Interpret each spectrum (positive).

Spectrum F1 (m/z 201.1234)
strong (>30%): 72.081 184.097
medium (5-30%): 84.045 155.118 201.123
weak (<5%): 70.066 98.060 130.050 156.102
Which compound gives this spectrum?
Composition C9H17N2O3+; not identified further. Class: Carboxylic acids and derivatives. Observed at 2.4 min.

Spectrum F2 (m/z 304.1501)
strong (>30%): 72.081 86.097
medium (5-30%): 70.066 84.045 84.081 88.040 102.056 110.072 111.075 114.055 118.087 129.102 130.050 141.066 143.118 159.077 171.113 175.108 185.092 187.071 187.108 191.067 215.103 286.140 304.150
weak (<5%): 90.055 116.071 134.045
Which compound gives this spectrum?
C12H22N3O6+; most likely C12H21N3O6 as [M+H]+. No structure assigned. Observed at 2.4 min.
Candidates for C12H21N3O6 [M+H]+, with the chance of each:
- Val-Ala-Asp, CC(NC(=O)C(N)C(C)C)C(=O)NC(CC(=O)O)C(=O)O 0.10
- Gly-Ile-Asp, CCC(C)C(NC(=O)CN)C(=O)NC(CC(=O)O)C(=O)O 0.04
- something else 0.86

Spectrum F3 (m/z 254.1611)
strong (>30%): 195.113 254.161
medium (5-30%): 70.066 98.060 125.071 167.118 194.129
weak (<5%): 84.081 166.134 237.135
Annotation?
Composition C11H20N5O2+; not identified further. Class: Carboxylic acids and derivatives. Observed at 2.5 min.

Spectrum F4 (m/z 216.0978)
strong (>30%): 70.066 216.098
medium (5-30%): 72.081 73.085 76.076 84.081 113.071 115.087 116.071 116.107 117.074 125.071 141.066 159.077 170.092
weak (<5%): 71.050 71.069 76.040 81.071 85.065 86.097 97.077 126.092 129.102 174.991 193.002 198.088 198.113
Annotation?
C8H14N3O4+; most likely C8H13N3O4 as [M+H]+. No structure assigned. Class: Carboxylic acids and derivatives. Observed at 2.5 min.

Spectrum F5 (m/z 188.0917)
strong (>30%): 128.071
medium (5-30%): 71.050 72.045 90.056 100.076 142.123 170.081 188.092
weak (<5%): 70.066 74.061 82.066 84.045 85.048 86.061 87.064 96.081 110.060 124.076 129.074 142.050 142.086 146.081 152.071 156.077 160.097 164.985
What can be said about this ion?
C8H14NO4+; most likely C8H13NO4 as [M+H]+. No structure assigned. Observed at 2.5 min.

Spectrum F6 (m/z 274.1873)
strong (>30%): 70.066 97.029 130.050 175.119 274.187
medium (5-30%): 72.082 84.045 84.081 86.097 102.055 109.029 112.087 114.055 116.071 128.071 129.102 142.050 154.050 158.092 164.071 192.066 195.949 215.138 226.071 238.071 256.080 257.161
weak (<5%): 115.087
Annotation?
C11H24N5O3+; most likely C11H23N5O3 as [M+H]+. No structure assigned. Observed at 2.6 min.

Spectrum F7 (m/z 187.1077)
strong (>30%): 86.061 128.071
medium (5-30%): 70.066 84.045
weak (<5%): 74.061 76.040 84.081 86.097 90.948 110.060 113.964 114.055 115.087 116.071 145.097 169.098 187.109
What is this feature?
Composition C8H15N2O3+; not identified further. Observed at 2.6 min.

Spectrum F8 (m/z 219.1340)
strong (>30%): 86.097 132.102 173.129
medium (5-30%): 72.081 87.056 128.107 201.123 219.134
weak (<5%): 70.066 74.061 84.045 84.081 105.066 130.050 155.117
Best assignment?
C9H19N2O4+; most likely C9H18N2O4 as [M+H]+. No structure assigned. Observed at 2.6 min.
Candidates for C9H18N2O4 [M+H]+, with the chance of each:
- Serylleucine, CC(C)CC(NC(=O)C(N)CO)C(=O)O 0.30
- Ser-Ile, CCC(C)C(NC(=O)C(N)CO)C(=O)O 0.06
- something else 0.64

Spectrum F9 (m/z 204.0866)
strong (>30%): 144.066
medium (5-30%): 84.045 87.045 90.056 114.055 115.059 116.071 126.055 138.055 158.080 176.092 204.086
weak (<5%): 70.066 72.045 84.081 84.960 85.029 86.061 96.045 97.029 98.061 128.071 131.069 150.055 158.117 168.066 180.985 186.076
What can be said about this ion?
Composition C8H14NO5+; not identified further. Observed at 2.6 min.

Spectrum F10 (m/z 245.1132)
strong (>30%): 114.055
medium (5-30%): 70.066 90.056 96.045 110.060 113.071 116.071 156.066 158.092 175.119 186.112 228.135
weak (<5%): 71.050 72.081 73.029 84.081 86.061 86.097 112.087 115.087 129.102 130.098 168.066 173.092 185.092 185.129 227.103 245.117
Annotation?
Composition C10H17N2O5+; not identified further. Observed at 2.7 min.

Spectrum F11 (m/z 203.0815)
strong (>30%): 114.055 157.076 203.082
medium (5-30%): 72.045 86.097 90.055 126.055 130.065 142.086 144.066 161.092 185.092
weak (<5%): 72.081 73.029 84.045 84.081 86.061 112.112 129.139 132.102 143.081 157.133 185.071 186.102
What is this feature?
Composition C11H11N2O2+; not identified further. Observed at 2.7 min.

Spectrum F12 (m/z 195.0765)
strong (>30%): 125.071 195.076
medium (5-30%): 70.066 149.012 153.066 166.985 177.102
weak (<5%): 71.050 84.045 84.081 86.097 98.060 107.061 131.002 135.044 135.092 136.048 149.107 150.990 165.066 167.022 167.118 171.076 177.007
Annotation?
Composition C9H11N2O3+; not identified further. Observed at 2.7 min.
Candidates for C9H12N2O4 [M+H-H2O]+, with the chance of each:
- O=C(O)CC1NC(=O)C2CCCN2C1=O 0.40
- something else 0.60

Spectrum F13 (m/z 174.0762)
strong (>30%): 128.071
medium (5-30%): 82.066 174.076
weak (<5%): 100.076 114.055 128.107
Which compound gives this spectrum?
C7H12NO4+; most likely C7H11NO4 as [M+H]+. No structure assigned. Class: Carboxylic acids and derivatives. Observed at 2.7 min.

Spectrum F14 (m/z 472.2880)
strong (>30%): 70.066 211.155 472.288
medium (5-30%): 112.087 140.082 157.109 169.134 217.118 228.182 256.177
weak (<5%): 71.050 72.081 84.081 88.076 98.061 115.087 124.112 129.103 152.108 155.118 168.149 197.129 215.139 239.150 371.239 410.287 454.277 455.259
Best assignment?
C20H38N7O6+; most likely C20H37N7O6 as [M+H]+. No structure assigned. Class: Carboxylic acids and derivatives. Observed at 2.7 min.
Candidates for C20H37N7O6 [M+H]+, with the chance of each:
- CC(C)C(NC(=O)C(N)CCCNC(=N)N)C(=O)N1CCCC1C(=O)NC(C(=O)O)C(C)O (in silico) 0.15
- something else 0.85

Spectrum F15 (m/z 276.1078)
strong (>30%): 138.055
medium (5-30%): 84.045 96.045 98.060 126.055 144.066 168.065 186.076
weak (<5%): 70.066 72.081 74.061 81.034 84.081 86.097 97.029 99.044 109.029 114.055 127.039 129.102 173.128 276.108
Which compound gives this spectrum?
Composition C11H18NO7+; not identified further. Class: Organooxygen compounds. Observed at 2.7 min.

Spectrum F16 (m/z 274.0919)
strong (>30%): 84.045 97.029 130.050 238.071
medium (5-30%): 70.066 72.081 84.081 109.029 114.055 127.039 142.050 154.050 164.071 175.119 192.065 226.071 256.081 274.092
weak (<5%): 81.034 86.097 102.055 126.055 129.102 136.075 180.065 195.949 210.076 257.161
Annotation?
Composition C11H16NO7+; not identified further. Class: Carboxylic acids and derivatives. Observed at 2.7 min.
Candidates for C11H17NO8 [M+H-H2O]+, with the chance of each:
- N-Fructosyl pyroglutamate, O=C(O)C1CCC(=O)N1CC1(O)OC(CO)C(O)C1O 0.12
- O=C(O)C1CCC(=O)N1CC1(O)OCC(O)C(O)C1O 0.07
- O=C(CN1C(=O)CCC1C(=O)O)C(O)C(O)C(O)CO 0.04
- something else 0.77

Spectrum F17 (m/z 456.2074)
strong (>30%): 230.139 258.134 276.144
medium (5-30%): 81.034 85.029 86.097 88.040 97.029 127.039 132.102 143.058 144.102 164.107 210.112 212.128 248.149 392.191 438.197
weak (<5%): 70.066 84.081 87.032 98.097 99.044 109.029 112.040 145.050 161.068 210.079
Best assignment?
Composition C18H34NO12+; not identified further. Observed at 2.8 min.

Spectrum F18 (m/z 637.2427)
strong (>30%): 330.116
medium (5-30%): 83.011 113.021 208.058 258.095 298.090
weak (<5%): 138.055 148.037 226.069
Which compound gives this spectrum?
Composition C24H42N2NaO16+; not identified further. Class: Organooxygen compounds. Observed at 2.8 min.

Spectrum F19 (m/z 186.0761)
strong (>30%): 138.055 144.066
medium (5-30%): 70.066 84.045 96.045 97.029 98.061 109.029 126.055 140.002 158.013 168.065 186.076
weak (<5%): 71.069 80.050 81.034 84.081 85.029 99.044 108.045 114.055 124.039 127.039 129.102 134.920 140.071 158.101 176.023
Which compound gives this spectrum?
Composition C8H12NO4+; not identified further. Observed at 2.8 min.

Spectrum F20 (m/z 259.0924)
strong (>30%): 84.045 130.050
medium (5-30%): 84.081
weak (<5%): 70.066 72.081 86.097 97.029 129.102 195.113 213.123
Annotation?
Composition C10H15N2O6+; not identified further. Class: Carboxylic acids and derivatives. Observed at 2.8 min.

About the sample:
Study design: Streptomyces clavuligerus wild type and strains overexpressing frr, rpsL or rpsL variants (K88E, L90K, R94G) were grown on solid media and extracted with methanol or ethyl acetate. Untargeted LC-MS/MS and molecular networking were used to find specialized metabolites, including ones from silent gene clusters.
This injection: run type: blank
Study: Streptomyces clavuligerus Lab
